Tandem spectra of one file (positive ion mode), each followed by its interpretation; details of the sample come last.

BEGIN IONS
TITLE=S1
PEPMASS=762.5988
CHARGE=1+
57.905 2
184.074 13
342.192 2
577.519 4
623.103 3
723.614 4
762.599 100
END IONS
Fragments are those of a phosphatidylcholine. Mass fits PC 34:0, C42H84NO8P, as [M+H]+. RT = 26.9 min.
Fragment ions: m/z 184.074 C5H15NO4P+; m/z 577.519 C37H69O4+ loss of C5H16NO4P; m/z 762.599 precursor

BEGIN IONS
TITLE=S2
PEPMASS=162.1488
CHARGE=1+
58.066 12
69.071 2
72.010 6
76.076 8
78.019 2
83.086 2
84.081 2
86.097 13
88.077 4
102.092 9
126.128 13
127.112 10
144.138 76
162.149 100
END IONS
Composition C8H20NO2+; not identified further. Confidence 0.99. RT = 26.8 min.
Fragment ions: m/z 58.066 C3H8N+ loss of C5H12O2; m/z 76.076 C3H10NO+ loss of C5H10O; m/z 86.097 C5H12N+ loss of C3H8O2; m/z 88.077 C4H10NO+ loss of C4H10O; m/z 102.092 C5H12NO+ loss of C3H8O; m/z 126.128 C8H16N+ loss of 2 H2O; m/z 127.112 C8H15O+ loss of H2O + NH3; m/z 144.138 C8H18NO+ loss of H2O; m/z 162.149 precursor

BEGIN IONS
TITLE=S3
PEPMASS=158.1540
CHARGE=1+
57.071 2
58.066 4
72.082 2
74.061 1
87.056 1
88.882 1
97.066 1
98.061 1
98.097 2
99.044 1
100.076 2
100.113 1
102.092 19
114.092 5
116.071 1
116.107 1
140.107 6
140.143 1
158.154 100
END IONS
Likely formula C9H19NO ([M+H]+, ion C9H20NO+). Confidence 0.97. RT = 26.8 min.
Fragment ions: m/z 57.071 C4H9+ loss of C5H11NO; m/z 58.066 C3H8N+ loss of C6H12O; m/z 72.082 C4H10N+ loss of C5H10O; m/z 74.061 C3H8NO+ loss of C6H12; m/z 98.097 C6H12N+ loss of C3H8O; m/z 100.076 C5H10NO+ loss of C4H10; m/z 100.113 C6H14N+ loss of C3H6O; m/z 102.092 C5H12NO+ loss of C4H8; m/z 114.092 C6H12NO+ loss of C3H8; m/z 116.107 C6H14NO+ loss of C3H6; m/z 140.143 C9H18N+ loss of H2O; m/z 158.154 precursor

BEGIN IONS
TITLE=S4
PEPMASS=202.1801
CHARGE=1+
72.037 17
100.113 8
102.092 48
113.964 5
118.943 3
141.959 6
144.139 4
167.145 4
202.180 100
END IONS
Composition C11H24NO2+; not identified further. Confidence 0.99. RT = 26.8 min.
Ranked candidates: Cyclohexyl isovalerate, CC(C)CC(=O)OC1CCCCC1 as [M+NH4]+ 0.18; 4-Hydroxy-1-(2-hydroxyethyl)-2,2,6,6-tetramethylpiperidine, CC1(C)CC(O)CC(C)(C)N1CCO as [M+H]+ 0.04; 2-Hexenyl 2-methylbutyrate, CCCC=CCOC(=O)C(C)CC as [M+NH4]+ 0.03; none of these 0.75
Fragment ions: m/z 100.113 C6H14N+ loss of C5H10O2; m/z 102.092 C5H12NO+ loss of C6H12O; m/z 144.139 C8H18NO+ loss of C3H6O; m/z 202.180 precursor

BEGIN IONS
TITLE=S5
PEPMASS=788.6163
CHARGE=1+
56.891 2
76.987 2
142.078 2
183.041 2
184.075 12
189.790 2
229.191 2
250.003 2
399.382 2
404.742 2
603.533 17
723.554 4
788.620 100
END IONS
Level 3: PC 36:1 | C44H86NO8P | [M+H]+. RT = 26.8 min.
Fragment ions: m/z 76.987 CHO4+; m/z 183.041 C5H12O5P+; m/z 399.382 C25H51O3+; m/z 603.533 C39H71O4+ loss of C5H16NO4P; m/z 788.620 precursor

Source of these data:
Organism: Mus musculus
Instrument: Q Exactive
Run details: extract: chloroform lipid extract, 3x diluted; genotype: wild type; material: whole brain
Project: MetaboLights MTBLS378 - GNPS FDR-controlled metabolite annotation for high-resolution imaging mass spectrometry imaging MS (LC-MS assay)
